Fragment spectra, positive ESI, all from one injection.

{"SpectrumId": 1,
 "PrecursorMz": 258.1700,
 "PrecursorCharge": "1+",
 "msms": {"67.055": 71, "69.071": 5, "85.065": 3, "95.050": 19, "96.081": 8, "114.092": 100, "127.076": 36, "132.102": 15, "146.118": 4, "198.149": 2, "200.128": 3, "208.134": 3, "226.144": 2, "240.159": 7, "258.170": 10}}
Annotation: Composition C13H24NO4+; not identified further. Likely class: Fatty Acyls. RT = 251 s.
Peak assignments: 258.170 C13H24NO4+ (precursor); 240.159 C13H22NO3+; 146.118 C7H16NO2+; 132.102 C6H14NO2+; 127.076 C7H11O2+; 114.092 C6H12NO+; 96.081 C6H10N+; 95.050 C6H7O+; 69.071 C5H9+; 67.055 C5H7+

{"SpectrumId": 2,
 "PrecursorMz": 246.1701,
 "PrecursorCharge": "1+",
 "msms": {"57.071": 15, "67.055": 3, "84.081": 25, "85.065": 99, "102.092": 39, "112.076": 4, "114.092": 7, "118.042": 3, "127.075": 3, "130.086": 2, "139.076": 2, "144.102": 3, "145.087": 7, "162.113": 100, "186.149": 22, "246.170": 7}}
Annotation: Composition C12H24NO4+; not identified further. RT = 252 s.
Peak assignments: 246.170 C12H24NO4+ (precursor); 186.149 C10H20NO2+; 162.113 C7H16NO3+; 145.087 C7H13O3+; 114.092 C6H12NO+; 112.076 C6H10NO+; 102.092 C5H12NO+; 85.065 C5H9O+; 84.081 C5H10N+; 57.071 C4H9+

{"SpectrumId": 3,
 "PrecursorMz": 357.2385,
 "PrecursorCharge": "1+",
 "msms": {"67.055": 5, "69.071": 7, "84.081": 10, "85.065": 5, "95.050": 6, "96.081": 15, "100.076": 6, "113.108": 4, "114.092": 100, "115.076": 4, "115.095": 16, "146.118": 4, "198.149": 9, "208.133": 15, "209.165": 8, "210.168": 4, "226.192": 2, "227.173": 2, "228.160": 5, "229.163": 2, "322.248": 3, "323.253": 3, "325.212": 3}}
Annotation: C18H33N2O5+; most likely C18H32N2O5 as [M+H]+. No structure assigned. Likely class: Fatty Acyls. RT = 255 s.
Peak assignments: 228.160 C12H22NO3+; 209.165 C12H21N2O+; 208.133 C12H18NO2+; 198.149 C11H20NO2+; 146.118 C7H16NO2+; 114.092 C6H12NO+; 100.076 C5H10NO+; 96.081 C6H10N+; 95.050 C6H7O+; 85.065 C5H9O+; 84.081 C5H10N+; 69.071 C5H9+; 67.055 C5H7+

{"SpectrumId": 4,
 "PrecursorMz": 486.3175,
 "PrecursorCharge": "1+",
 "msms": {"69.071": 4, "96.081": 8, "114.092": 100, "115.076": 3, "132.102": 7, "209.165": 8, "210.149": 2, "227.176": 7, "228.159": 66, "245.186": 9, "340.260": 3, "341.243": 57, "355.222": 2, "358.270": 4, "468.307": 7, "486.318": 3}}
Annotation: Composition C24H44N3O7+; not identified further. Likely class: Carboxylic acids and derivatives. May be an in-source fragment. RT = 256 s.
Peak assignments: 486.318 C24H44N3O7+ (precursor); 245.186 C12H25N2O3+; 228.159 C12H22NO3+; 227.176 C12H23N2O2+; 209.165 C12H21N2O+; 132.102 C6H14NO2+; 114.092 C6H12NO+; 96.081 C6H10N+

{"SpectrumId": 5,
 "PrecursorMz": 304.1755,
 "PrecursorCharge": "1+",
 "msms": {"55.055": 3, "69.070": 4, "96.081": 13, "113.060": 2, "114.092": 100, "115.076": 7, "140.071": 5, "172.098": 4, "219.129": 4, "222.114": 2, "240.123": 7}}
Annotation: C14H26NO6+; most likely C14H25NO6 as [M+H]+. No structure assigned. RT = 257 s.
Peak assignments: 240.123 C12H18NO4+; 172.098 C8H14NO3+; 140.071 C7H10NO2+; 115.076 C6H11O2+; 114.092 C6H12NO+; 96.081 C6H10N+; 69.070 C5H9+

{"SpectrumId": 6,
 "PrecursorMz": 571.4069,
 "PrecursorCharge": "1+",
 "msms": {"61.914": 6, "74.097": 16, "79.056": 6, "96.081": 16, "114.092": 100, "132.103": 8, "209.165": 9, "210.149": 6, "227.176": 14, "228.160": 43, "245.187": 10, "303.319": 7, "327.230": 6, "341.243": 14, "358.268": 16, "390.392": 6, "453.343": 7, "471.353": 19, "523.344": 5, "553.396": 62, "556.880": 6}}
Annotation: C29H55N4O7+; most likely C29H54N4O7 as [M+H]+. No structure assigned. RT = 261 s.
Peak assignments: 327.230 C17H31N2O4+; 245.187 C12H25N2O3+; 228.160 C12H22NO3+; 227.176 C12H23N2O2+; 210.149 C12H20NO2+; 209.165 C12H21N2O+; 132.103 C6H14NO2+; 114.092 C6H12NO+; 96.081 C6H10N+; 74.097 C4H12N+
Ranked candidates for C29H54N4O7 [M+H]+: CC(C)(C)OC(=O)NCCCCCC(=O)NCCCCCC(=O)NCCCCCC(=O)NCCCCCC(=O)O: 0.43; none of these: 0.57

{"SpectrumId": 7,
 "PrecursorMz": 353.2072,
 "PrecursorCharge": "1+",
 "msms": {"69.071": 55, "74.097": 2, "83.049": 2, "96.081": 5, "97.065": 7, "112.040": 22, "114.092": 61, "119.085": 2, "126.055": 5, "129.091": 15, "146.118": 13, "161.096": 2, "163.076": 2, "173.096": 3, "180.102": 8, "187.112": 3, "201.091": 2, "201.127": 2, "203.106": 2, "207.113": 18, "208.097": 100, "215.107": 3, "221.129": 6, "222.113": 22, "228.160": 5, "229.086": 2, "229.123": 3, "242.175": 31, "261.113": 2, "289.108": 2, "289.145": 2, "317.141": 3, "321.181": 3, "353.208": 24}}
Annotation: C18H29N2O5+; most likely C18H28N2O5 as [M+H]+. No structure assigned. RT = 261 s.
Peak assignments: 353.208 C18H29N2O5+ (precursor); 242.175 C13H24NO3+; 228.160 C12H22NO3+; 222.113 C12H16NO3+; 221.129 C12H17N2O2+; 208.097 C11H14NO3+; 207.113 C11H15N2O2+; 180.102 C10H14NO2+; 146.118 C7H16NO2+; 129.091 C7H13O2+; 126.055 C6H8NO2+; 114.092 C6H12NO+; 112.040 C5H6NO2+; 97.065 C6H9O+; 96.081 C6H10N+; 69.071 C5H9+

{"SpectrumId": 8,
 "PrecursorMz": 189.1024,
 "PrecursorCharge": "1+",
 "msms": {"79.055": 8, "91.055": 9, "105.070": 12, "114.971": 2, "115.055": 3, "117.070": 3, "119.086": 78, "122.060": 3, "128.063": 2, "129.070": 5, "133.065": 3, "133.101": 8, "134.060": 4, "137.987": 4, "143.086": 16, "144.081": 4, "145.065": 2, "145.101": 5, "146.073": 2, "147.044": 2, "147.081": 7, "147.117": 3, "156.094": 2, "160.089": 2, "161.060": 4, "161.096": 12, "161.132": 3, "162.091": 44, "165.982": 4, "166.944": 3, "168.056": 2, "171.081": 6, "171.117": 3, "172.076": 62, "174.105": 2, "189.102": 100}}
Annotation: Composition C11H13N2O+; not identified further. RT = 261 s.
Peak assignments: 189.102 C11H13N2O+ (precursor); 172.076 C11H10NO+; 162.091 C10H12NO+; 147.081 C10H11O+; 144.081 C10H10N+; 134.060 C8H8NO+; 133.101 C10H13+; 129.070 C10H9+; 119.086 C9H11+; 115.055 C9H7+; 105.070 C8H9+; 91.055 C7H7+; 79.055 C6H7+

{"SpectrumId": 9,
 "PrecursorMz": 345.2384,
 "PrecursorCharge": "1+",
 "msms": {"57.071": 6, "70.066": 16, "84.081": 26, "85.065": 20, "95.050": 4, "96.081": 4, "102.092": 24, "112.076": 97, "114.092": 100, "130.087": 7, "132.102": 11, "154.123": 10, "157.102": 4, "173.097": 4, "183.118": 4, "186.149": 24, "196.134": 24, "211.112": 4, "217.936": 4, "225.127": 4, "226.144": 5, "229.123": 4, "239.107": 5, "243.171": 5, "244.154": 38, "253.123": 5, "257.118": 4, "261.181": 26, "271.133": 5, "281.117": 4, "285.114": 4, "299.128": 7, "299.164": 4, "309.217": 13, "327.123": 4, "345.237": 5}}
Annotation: C17H33N2O5+; most likely C17H32N2O5 as [M+H]+. No structure assigned. RT = 265 s.
Peak assignments: 345.237 C17H33N2O5+ (precursor); 261.181 C12H25N2O4+; 244.154 C12H22NO4+; 243.171 C12H23N2O3+; 226.144 C12H20NO3+; 196.134 C11H18NO2+; 186.149 C10H20NO2+; 154.123 C9H16NO+; 132.102 C6H14NO2+; 130.087 C6H12NO2+; 114.092 C6H12NO+; 112.076 C6H10NO+; 102.092 C5H12NO+; 85.065 C5H9O+; 84.081 C5H10N+; 70.066 C4H8N+; 57.071 C4H9+

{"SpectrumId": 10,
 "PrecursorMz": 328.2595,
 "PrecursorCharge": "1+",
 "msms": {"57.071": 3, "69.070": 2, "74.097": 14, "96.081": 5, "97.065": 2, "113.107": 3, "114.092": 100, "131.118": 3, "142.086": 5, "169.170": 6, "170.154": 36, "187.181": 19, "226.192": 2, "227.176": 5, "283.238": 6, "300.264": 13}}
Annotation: C17H34N3O3+; most likely C17H33N3O3 as [M+H]+. No structure assigned. Likely class: Carboxylic acids and derivatives. RT = 266 s.
Peak assignments: 283.238 C16H31N2O2+; 227.176 C12H23N2O2+; 187.181 C10H23N2O+; 170.154 C10H20NO+; 169.170 C10H21N2+; 142.086 C7H12NO2+; 114.092 C6H12NO+; 96.081 C6H10N+; 74.097 C4H12N+

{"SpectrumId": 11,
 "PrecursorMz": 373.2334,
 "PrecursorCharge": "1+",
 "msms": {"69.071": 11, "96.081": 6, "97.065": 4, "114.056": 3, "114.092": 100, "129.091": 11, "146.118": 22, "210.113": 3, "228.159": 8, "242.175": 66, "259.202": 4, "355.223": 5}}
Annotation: C18H33N2O6+; most likely C18H32N2O6 as [M+H]+. No structure assigned. Likely class: Fatty Acyls. RT = 266 s.
Peak assignments: 355.223 C18H31N2O5+; 259.202 C13H27N2O3+; 242.175 C13H24NO3+; 228.159 C12H22NO3+; 146.118 C7H16NO2+; 129.091 C7H13O2+; 114.092 C6H12NO+; 96.081 C6H10N+; 69.071 C5H9+
Ranked candidates for C18H32N2O6 [M+H]+: COC(=O)CCCCCNC(=O)CCCCCNC(=O)CCCC(=O)O (in silico): 0.18; none of these: 0.82

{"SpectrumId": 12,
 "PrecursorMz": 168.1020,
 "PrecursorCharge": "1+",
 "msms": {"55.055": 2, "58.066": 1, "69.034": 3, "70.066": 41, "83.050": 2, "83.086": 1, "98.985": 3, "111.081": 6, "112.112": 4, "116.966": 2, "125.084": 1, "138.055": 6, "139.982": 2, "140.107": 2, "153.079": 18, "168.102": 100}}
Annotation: Composition C9H14NO2+; not identified further. RT = 267 s.
Peak assignments: 168.102 C9H14NO2+ (precursor); 153.079 C8H11NO2+•; 140.107 C8H14NO+; 138.055 C7H8NO2+; 112.112 C7H14N+; 111.081 C7H11O+; 83.050 C5H7O+; 70.066 C4H8N+; 69.034 C4H5O+; 55.055 C4H7+

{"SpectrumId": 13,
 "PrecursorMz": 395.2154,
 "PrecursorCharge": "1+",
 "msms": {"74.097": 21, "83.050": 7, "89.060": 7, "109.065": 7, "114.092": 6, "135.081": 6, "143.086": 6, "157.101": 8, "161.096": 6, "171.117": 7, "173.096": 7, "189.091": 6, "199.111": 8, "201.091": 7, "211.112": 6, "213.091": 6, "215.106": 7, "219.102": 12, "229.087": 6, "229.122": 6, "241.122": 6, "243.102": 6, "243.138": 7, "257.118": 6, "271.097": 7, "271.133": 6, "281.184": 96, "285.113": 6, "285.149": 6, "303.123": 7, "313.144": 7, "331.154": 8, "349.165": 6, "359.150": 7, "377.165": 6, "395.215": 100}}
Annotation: C18H32N2NaO6+; most likely C18H32N2O6 as [M+Na]+. No structure assigned. Likely class: Fatty Acyls. This ion alone may not settle the call. RT = 268 s.
Peak assignments: 395.215 C18H32N2NaO6+ (precursor); 281.184 C13H26N2NaO3+; 271.133 C17H19O3+; 257.118 C16H17O3+; 243.138 C16H19O2+; 243.102 C15H15O3+; 241.122 C16H17O2+; 229.122 C15H17O2+; 213.091 C14H13O2+; 211.112 C15H15O+; 201.091 C13H13O2+; 199.111 C14H15O+; 189.091 C12H13O2+; 173.096 C12H13O+; 171.117 C13H15+; 161.096 C11H13O+; 157.101 C12H13+; 143.086 C11H11+; 135.081 C9H11O+; 114.092 C6H12NO+; 109.065 C7H9O+; 89.060 C4H9O2+; 83.050 C5H7O+; 74.097 C4H12N+

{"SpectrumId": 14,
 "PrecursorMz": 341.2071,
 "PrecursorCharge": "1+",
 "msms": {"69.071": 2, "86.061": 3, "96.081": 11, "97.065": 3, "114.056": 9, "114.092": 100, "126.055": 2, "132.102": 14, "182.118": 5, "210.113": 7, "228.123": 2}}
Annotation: C17H29N2O5+; most likely C17H28N2O5 as [M+H]+. No structure assigned. RT = 268 s.
Peak assignments: 210.113 C11H16NO3+; 182.118 C10H16NO2+; 132.102 C6H14NO2+; 114.092 C6H12NO+; 114.056 C5H8NO2+; 96.081 C6H10N+
Ranked candidates for C17H28N2O5 [M+H]+: CC1CC(=O)N(CCCCCC(=O)NCCCCCC(=O)O)C1=O (in silico): 0.14; none of these: 0.86

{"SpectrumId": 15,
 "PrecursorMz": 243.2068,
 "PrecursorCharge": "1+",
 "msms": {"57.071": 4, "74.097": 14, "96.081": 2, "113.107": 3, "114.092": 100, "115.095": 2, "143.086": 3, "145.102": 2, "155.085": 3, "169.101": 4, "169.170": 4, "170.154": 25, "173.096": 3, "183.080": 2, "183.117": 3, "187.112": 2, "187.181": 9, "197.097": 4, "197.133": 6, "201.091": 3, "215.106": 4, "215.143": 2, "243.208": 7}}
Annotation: C13H27N2O2+; most likely C13H26N2O2 as [M+H]+. No structure assigned. RT = 268 s.
Peak assignments: 243.208 C13H27N2O2+ (precursor); 187.181 C10H23N2O+; 170.154 C10H20NO+; 169.170 C10H21N2+; 114.092 C6H12NO+; 74.097 C4H12N+

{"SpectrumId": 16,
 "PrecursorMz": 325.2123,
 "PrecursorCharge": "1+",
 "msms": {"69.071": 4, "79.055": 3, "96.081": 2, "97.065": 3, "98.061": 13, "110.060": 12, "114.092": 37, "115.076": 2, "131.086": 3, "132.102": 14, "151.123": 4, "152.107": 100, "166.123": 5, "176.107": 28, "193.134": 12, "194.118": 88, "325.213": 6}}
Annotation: Composition C17H29N2O4+; not identified further. RT = 269 s.
Peak assignments: 325.213 C17H29N2O4+ (precursor); 194.118 C11H16NO2+; 193.134 C11H17N2O+; 176.107 C11H14NO+; 166.123 C10H16NO+; 152.107 C9H14NO+; 132.102 C6H14NO2+; 114.092 C6H12NO+; 110.060 C6H8NO+; 98.061 C5H8NO+

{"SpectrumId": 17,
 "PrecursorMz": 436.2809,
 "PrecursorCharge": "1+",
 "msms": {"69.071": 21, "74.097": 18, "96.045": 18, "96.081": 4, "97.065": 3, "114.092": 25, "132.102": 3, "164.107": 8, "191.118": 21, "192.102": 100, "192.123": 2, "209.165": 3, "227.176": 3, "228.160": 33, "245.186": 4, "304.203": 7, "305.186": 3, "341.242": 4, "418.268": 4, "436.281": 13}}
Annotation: C23H38N3O5+; most likely C23H37N3O5 as [M+H]+. No structure assigned. Likely class: Fatty Acyls. RT = 269 s.
Peak assignments: 436.281 C23H38N3O5+ (precursor); 304.203 C17H26N3O2+; 228.160 C12H22NO3+; 192.102 C11H14NO2+; 191.118 C11H15N2O+; 164.107 C10H14NO+; 114.092 C6H12NO+; 96.045 C5H6NO+; 74.097 C4H12N+; 69.071 C5H9+

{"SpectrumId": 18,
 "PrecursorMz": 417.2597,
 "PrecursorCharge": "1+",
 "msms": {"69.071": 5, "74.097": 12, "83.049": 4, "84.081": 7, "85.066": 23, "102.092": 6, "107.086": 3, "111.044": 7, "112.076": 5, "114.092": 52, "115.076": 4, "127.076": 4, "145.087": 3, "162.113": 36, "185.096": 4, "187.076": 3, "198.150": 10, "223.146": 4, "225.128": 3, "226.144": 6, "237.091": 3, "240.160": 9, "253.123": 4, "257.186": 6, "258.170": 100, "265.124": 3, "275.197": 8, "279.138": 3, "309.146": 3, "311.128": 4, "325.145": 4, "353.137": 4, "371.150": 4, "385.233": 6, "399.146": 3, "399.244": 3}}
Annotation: Composition C20H37N2O7+; not identified further. RT = 270 s.
Peak assignments: 275.197 C13H27N2O4+; 258.170 C13H24NO4+; 240.160 C13H22NO3+; 226.144 C12H20NO3+; 198.150 C11H20NO2+; 185.096 C13H13O+; 162.113 C7H16NO3+; 127.076 C7H11O2+; 114.092 C6H12NO+; 112.076 C6H10NO+; 111.044 C6H7O2+; 102.092 C5H12NO+; 85.066 C5H9O+; 84.081 C5H10N+; 83.049 C5H7O+; 74.097 C4H12N+; 69.071 C5H9+

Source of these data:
Source given for the study: environmental samples
Acquired on: Q Exactive HF
Study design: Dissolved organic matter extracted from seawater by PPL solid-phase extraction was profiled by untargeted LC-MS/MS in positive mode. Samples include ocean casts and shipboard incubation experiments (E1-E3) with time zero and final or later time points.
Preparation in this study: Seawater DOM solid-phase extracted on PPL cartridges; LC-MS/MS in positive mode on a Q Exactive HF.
This injection: method: LC-MS/MS positive mode, Q Exactive HF; setting: ocean cast 12; material: seawater dissolved organic matter; extract: PPL solid-phase extraction
Project: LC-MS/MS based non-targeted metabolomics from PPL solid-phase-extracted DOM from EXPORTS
